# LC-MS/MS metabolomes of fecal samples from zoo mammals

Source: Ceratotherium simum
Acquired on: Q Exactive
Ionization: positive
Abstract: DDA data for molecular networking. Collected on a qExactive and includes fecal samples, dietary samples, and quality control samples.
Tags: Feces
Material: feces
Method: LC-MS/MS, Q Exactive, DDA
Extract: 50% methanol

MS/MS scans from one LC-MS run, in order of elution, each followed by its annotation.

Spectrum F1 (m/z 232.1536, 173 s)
232.1541 ... 25 [precursor]
196.1333 ... 7 [C11H18NO2+ (2 H2O lost)]
179.1064 ... 2
172.1331 ... 100 [C9H18NO2+ (C2H4O2 lost)]
167.9632 ... 2
154.1227 ... 23 [C9H16NO+ (C2H6O3 lost)]
151.1119 ... 3
149.9523 ... 2
133.1011 ... 4
126.0914 ... 2
109.1012 ... 4
105.9630 ... 2
Result: The ion is C11H22NO4+.

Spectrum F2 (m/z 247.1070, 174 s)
247.1073 ... 6 [precursor]
230.0809 ... 29 [C13H12NO3+ (NH3 lost)]
229.0973 ... 10 [C13H13N2O2+ (H2O lost)]
212.0704 ... 6 [C13H10NO2+ (H2O + NH3 lost)]
202.0861 ... 10 [C12H12NO2+ (CH3NO lost)]
201.0544 ... 42 [C12H9O3+ (CH6N2 lost)]
188.0705 ... 17 [C11H10NO2+ (C2H5NO lost)]
184.0756 ... 10 [C12H10NO+ (CH5NO2 lost)]
174.0913 ... 20 [C11H12NO+ (C2H3NO2 lost)]
170.0599 ... 11 [C11H8NO+ (C2H7NO2 lost)]
168.0804 ... 5 [C12H10N+ (CH5NO3 lost)]
156.0807 ... 100 [C11H10N+ (C2H5NO3 lost)]
144.0807 ... 10 [C10H10N+]
130.0650 ... 7 [C9H8N+]
Result: Likely formula C13H14N2O3 ([M+H]+, ion C13H15N2O3+).
Structure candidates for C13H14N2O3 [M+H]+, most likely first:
0.43 O=C(O)C1Cc2c([nH]c3ccccc23)C(CO)N1
0.04 2-amino-5-(1H-indol-3-yl)-4-oxopentanoic acid, NC(CC(=O)Cc1c[nH]c2ccccc12)C(=O)O
0.53 not listed

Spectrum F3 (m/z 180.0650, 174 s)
180.0654 ... 19 [precursor]
157.0518 ... 4
156.0503 ... 9
152.0705 ... 74 [C8H10NO2+ (CO lost)]
139.9239 ... 4
138.0401 ... 2
134.0599 ... 45 [C8H8NO+ (CH2O2 lost)]
133.0346 ... 8
116.0018 ... 15
108.0443 ... 100 [C6H6NO+ (C3H4O2 lost)]
106.0651 ... 14 [C7H8N+ (C2H2O3 lost)]
97.9913 ... 47
80.0494 ... 3
56.9651 ... 57
Result: The ion is C9H10NO3+.

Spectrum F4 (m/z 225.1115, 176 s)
207.0547 ... 3
200.9721 ... 2
165.0546 ... 10 [C9H9O3+ (C3H8O lost)]
159.9691 ... 5
155.9745 ... 2
151.0753 ... 100 [C9H11O2+ (C3H6O2 lost)]
141.9586 ... 6
131.9742 ... 2
121.0646 ... 4 [C8H9O+]
119.0491 ... 6 [C8H7O+]
113.9638 ... 6
93.0700 ... 5 [C7H9+]
91.0542 ... 4
58.0654 ... 3
Result: Likely formula C12H16O4 ([M+H]+, ion C12H17O4+).
Structure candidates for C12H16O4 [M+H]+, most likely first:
0.39 2-(4-hydroxy-3-methoxyphenyl)ethyl propanoate, CCC(=O)OCCc1ccc(O)c(OC)c1
0.61 not listed

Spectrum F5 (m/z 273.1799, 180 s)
273.1805 ... 100 [precursor]
255.1701 ... 20 [C13H23N2O3+ (H2O lost)]
245.0916 ... 2
237.1596 ... 6 [C13H21N2O2+ (2 H2O lost)]
228.1590 ... 2 [C12H22NO3+ (CH3NO lost)]
219.1493 ... 8 [C13H19N2O+ (3 H2O lost)]
211.1307 ... 6
210.1487 ... 5 [C12H20NO2+ (CH5NO2 lost)]
193.1221 ... 5 [C12H17O2+ (CH8N2O2 lost)]
192.1376 ... 2 [C12H18NO+ (CH7NO3 lost)]
182.1544 ... 1 [C11H20NO+ (C2H5NO3 lost)]
175.1118 ... 2 [C12H15O+ (CH10N2O3 lost)]
99.0550 ... 1 [C4H7N2O+]
81.0336 ... 1 [C5H5O+]
Result: The ion is C13H25N2O4+.

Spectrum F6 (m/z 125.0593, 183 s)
125.0597 ... 42 [precursor]
104.0392 ... 13
102.0221 ... 17
97.0647 ... 68 [C6H9O+ (CO lost)]
90.0196 ... 12
85.0314 ... 10
82.0259 ... 17
81.0699 ... 11 [C6H9+ (CO2 lost)]
81.0144 ... 22
79.0541 ... 37 [C6H7+ (CH2O2 lost)]
76.0262 ... 19
69.0699 ... 100 [C5H9+ (C2O2 lost)]
69.0336 ... 15 [C4H5O+ (C3H4O lost)]
55.0546 ... 9 [C4H7+ (C3H2O2 lost)]
Result: The ion is C7H9O2+.

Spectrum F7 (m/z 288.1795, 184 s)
288.1797 ... 69 [precursor]
271.1072 ... 15
252.1589 ... 100 [C14H22NO3+ (2 H2O lost)]
228.1588 ... 25 [C12H22NO3+ (C2H4O2 lost)]
224.1640 ... 18 [C13H22NO2+ (CH2O2 + H2O lost)]
215.1187 ... 27
198.0908 ... 15
188.0711 ... 13
184.1333 ... 17 [C10H18NO2+]
170.0965 ... 18 [C12H12N+]
149.0964 ... 26 [C10H13O+]
126.0549 ... 34 [C6H8NO2+]
98.0600 ... 50 [C5H8NO+]
87.0440 ... 16 [C4H7O2+]
Result: Likely formula C14H25NO5 ([M+H]+, ion C14H26NO5+).

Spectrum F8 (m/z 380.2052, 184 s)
380.2064 ... 41 [precursor]
362.1973 ... 5 [C20H28NO5+ (H2O lost)]
334.2012 ... 16 [C19H28NO4+ (CH2O2 lost)]
312.1442 ... 13 [C15H22NO6+ (C5H8 lost)]
166.0862 ... 4
128.0705 ... 100 [C6H10NO2+]
116.0704 ... 4
100.0754 ... 5 [C5H10NO+]
Result: Likely formula C20H29NO6 ([M+H]+, ion C20H30NO6+). Class: Prenol lipids.
Structure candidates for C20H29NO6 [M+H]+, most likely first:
0.18 CC1=CCCC2(C)OC2C2OC(=O)C(CN3CCCC3C(=O)O)C2CC1O
0.08 CC1=CCCC(CO)=CC(O)C2C(C1)OC(=O)C2CN1CCCC1C(=O)O
0.74 not listed

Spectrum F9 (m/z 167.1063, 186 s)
167.1066 ... 66 [precursor]
149.0960 ... 67 [C10H13O+ (H2O lost)]
139.0866 ... 10
125.9535 ... 28
121.1012 ... 41 [C9H13+ (CH2O2 lost)]
109.0648 ... 25 [C7H9O+ (C3H6O lost)]
107.0855 ... 100 [C8H11+ (C2H4O2 lost)]
105.0699 ... 8 [C8H9+ (C2H6O2 lost)]
102.9702 ... 14
102.0219 ... 11
93.0699 ... 15 [C7H9+ (C3H6O2 lost)]
84.9597 ... 86
75.0441 ... 27 [C3H7O2+ (C7H8 lost)]
57.0338 ... 24 [C3H5O+]
Result: The ion is C10H15O2+.

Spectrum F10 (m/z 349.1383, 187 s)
331.1282 ... 83 [C17H19N2O5+ (H2O lost)]
313.1178 ... 6 [C17H17N2O4+ (2 H2O lost)]
286.1064 ... 10 [C16H16NO4+ (CH5NO2 lost)]
285.1229 ... 17 [C16H17N2O3+ (CH2O2 + H2O lost)]
271.1073 ... 13 [C15H15N2O3+ (C2H6O3 lost)]
259.0598 ... 6 [C14H11O5+ (C3H10N2O lost)]
257.0917 ... 8 [C14H13N2O3+ (C3H8O3 lost)]
254.0810 ... 100 [C15H12NO3+ (C2H9NO3 lost)]
245.0915 ... 6 [C13H13N2O3+]
243.0770 ... 12 [C13H11N2O3+]
230.1173 ... 18 [C14H16NO2+]
212.1071 ... 13 [C14H14NO+]
208.0755 ... 20 [C14H10NO+]
188.0711 ... 8 [C11H10NO2+]
Result: Likely formula C17H20N2O6 ([M+H]+, ion C17H21N2O6+).

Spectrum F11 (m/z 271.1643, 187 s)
271.1650 ... 100 [precursor]
253.1543 ... 6 [C13H21N2O3+ (H2O lost)]
242.1620 ... 38
227.1038 ... 4
224.1518 ... 6 [C12H20N2O2+•]
208.0748 ... 4
181.1335 ... 19 [C10H17N2O+ (C3H6O3 lost)]
167.1185 ... 5 [C9H15N2O+]
151.0753 ... 3 [C9H11O2+]
149.0121 ... 2
125.0958 ... 2 [C8H13O+]
95.0855 ... 2 [C7H11+]
82.0651 ... 2 [C5H8N+]
81.0699 ... 3 [C6H9+]
Result: Tentative composition C13H23N2O4+.
Structure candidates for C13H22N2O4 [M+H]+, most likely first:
0.15 CC12CN3CC(C)(CN(C1)C3C(O)C(O)CO)C2=O (in silico)
0.85 not listed

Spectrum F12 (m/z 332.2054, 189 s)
332.2064 ... 51 [precursor]
272.1852 ... 100 [C14H26NO4+ (C2H4O2 lost)]
269.0806 ... 2
241.0860 ... 4
236.1638 ... 7 [C14H22NO2+ (C2H8O4 lost)]
172.1329 ... 3
146.0447 ... 13 [C5H8NO4+]
137.0957 ... 2
128.0343 ... 5 [C5H6NO3+]
101.0593 ... 3
100.0752 ... 2
Result: The ion is C16H30NO6+.

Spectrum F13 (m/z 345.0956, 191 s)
327.0938 ... 9
326.2319 ... 3
309.0751 ... 27 [C18H13O5+ (2 H2O lost)]
309.0410 ... 3
308.2218 ... 7
291.0647 ... 11 [C18H11O4+ (3 H2O lost)]
290.2116 ... 3
281.0806 ... 75 [C17H13O4+ (CH2O2 + H2O lost)]
279.0654 ... 9 [C17H11O4+ (CH6O3 lost)]
265.0849 ... 13 [C17H13O3+ (CH4O4 lost)]
263.0699 ... 100 [C17H11O3+ (CH6O4 lost)]
253.0858 ... 31 [C16H13O3+ (C2H4O4 lost)]
140.0702 ... 3
123.0445 ... 3
Result: Likely formula C18H16O7 ([M+H]+, ion C18H17O7+).

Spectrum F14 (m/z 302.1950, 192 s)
302.1956 ... 49 [precursor]
284.2220 ... 6
284.1852 ... 11 [C15H26NO4+ (H2O lost)]
283.1068 ... 4
163.1118 ... 3
162.0548 ... 32 [C9H8NO2+]
142.0864 ... 7 [C7H12NO2+]
140.0705 ... 12 [C7H10NO2+]
128.0705 ... 8 [C6H10NO2+]
123.0442 ... 9 [C7H7O2+]
116.0706 ... 100 [C5H10NO2+]
112.0756 ... 7 [C6H10NO+]
98.0601 ... 24 [C5H8NO+]
86.0601 ... 4
Result: The ion is C15H28NO5+.

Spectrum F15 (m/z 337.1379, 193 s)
319.1286 ... 59 [C16H19N2O5+ (H2O lost)]
302.1028 ... 16 [C16H16NO5+ (H2O + NH3 lost)]
301.1172 ... 18 [C16H17N2O4+ (2 H2O lost)]
284.0936 ... 6
274.1083 ... 5 [C15H16NO4+ (CH5NO2 lost)]
189.1600 ... 40
182.0810 ... 25 [C9H12NO3+]
171.1487 ... 8
166.0499 ... 62 [C8H8NO3+]
164.0705 ... 100 [C9H10NO2+]
138.0546 ... 29 [C7H8NO2+]
136.0756 ... 88 [C8H10NO+]
130.1229 ... 6 [C7H16NO+]
100.0755 ... 56 [C5H10NO+]
Result: The ion is C16H21N2O6+.

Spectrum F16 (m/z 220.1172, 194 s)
203.0912 ... 7 [C9H15O5+ (NH3 lost)]
159.1169 ... 5
156.0506 ... 9
155.0296 ... 11
149.0123 ... 6
143.0702 ... 100 [C7H11O3+ (C2H7NO2 lost)]
125.0598 ... 16 [C7H9O2+ (C2H9NO3 lost)]
125.0190 ... 2
105.9628 ... 3
93.0695 ... 2
83.0491 ... 7 [C5H7O+]
82.9963 ... 3
81.0698 ... 2
Result: Likely formula C9H14O5 ([M+NH4]+, ion C9H18NO5+).

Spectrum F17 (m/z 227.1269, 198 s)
227.1259 ... 9 [precursor]
209.1169 ... 7 [C12H17O3+ (H2O lost)]
191.1064 ... 27 [C12H15O2+ (2 H2O lost)]
181.1222 ... 15 [C11H17O2+ (CH2O2 lost)]
163.1117 ... 24 [C11H15O+ (CH2O2 + H2O lost)]
153.0909 ... 3
149.0962 ... 5 [C10H13O+ (C2H6O3 lost)]
145.1011 ... 3 [C11H13+ (CH6O4 lost)]
135.1163 ... 3 [C10H15+ (C2H4O4 lost)]
131.0855 ... 3 [C10H11+ (C2H8O4 lost)]
121.1011 ... 100 [C9H13+]
119.0855 ... 5 [C9H11+]
107.0853 ... 3 [C8H11+]
93.0699 ... 3 [C7H9+]
Result: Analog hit: 2-Methyl-3-methoxy-4-phenylbutyric acid | COC(Cc1ccccc1)C(C)C(=O)O | [M+H]+ | delta +18.0106 | +H2O. Ion formula C12H19O4+. Treat the relationship as a lead only.

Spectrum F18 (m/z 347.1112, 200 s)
329.1544 ... 3
329.1120 ... 3
311.1462 ... 3
311.0909 ... 100 [C18H15O5+ (2 H2O lost)]
301.1076 ... 2
293.0804 ... 7 [C18H13O4+ (3 H2O lost)]
285.0869 ... 5
283.0956 ... 12 [C17H15O4+ (CH2O2 + H2O lost)]
265.0856 ... 60 [C17H13O3+ (CH6O4 lost)]
241.0864 ... 2
237.0904 ... 7 [C16H13O2+]
223.0753 ... 3
123.0440 ... 2
Result: Likely formula C18H18O7 ([M+H]+, ion C18H19O7+).
Structure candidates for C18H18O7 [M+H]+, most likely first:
0.10 Icacenone, O=C1CC2C(CC3OC(=O)C4C3C23COC4(O)C(O)C3)c2occc21
0.06 O=C1OCC(C(O)c2ccc(O)c(O)c2)C1Cc1ccc(O)c(O)c1
0.03 O=C(O)CCCC1=C(CCCC(=O)O)C(=O)c2c(O)cccc2C1=O
0.81 not listed

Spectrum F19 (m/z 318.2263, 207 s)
318.2272 ... 100 [precursor]
300.2162 ... 55 [C16H30NO4+ (H2O lost)]
282.2062 ... 5 [C16H28NO3+ (2 H2O lost)]
272.2220 ... 17 [C15H30NO3+ (CH2O2 lost)]
264.1952 ... 22 [C16H26NO2+ (3 H2O lost)]
254.2110 ... 13 [C15H28NO2+ (CH2O2 + H2O lost)]
199.1326 ... 5 [C11H19O3+]
182.1539 ... 6 [C11H20NO+]
165.1273 ... 6 [C11H17O+]
130.0863 ... 16 [C6H12NO2+]
112.0757 ... 14 [C6H10NO+]
101.0598 ... 5 [C5H9O2+]
100.0756 ... 5 [C5H10NO+]
84.0809 ... 5 [C5H10N+]
Result: Likely formula C16H31NO5 ([M+H]+, ion C16H32NO5+).

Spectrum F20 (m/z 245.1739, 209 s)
209.1534 ... 70 [C13H21O2+ (2 H2O lost)]
191.1420 ... 20 [C13H19O+ (3 H2O lost)]
163.1480 ... 100 [C12H19+ (CH6O4 lost)]
163.1116 ... 18 [C11H15O+ (C2H10O3 lost)]
153.0909 ... 20
139.1116 ... 19 [C9H15O+]
139.0752 ... 19
135.1165 ... 22 [C10H15+]
125.0597 ... 22 [C7H9O2+]
121.1010 ... 51 [C9H13+]
107.0853 ... 30 [C8H11+]
93.0698 ... 15 [C7H9+]
83.0854 ... 18 [C6H11+]
81.0699 ... 15 [C6H9+]
Result: Likely formula C13H24O4 ([M+H]+, ion C13H25O4+).
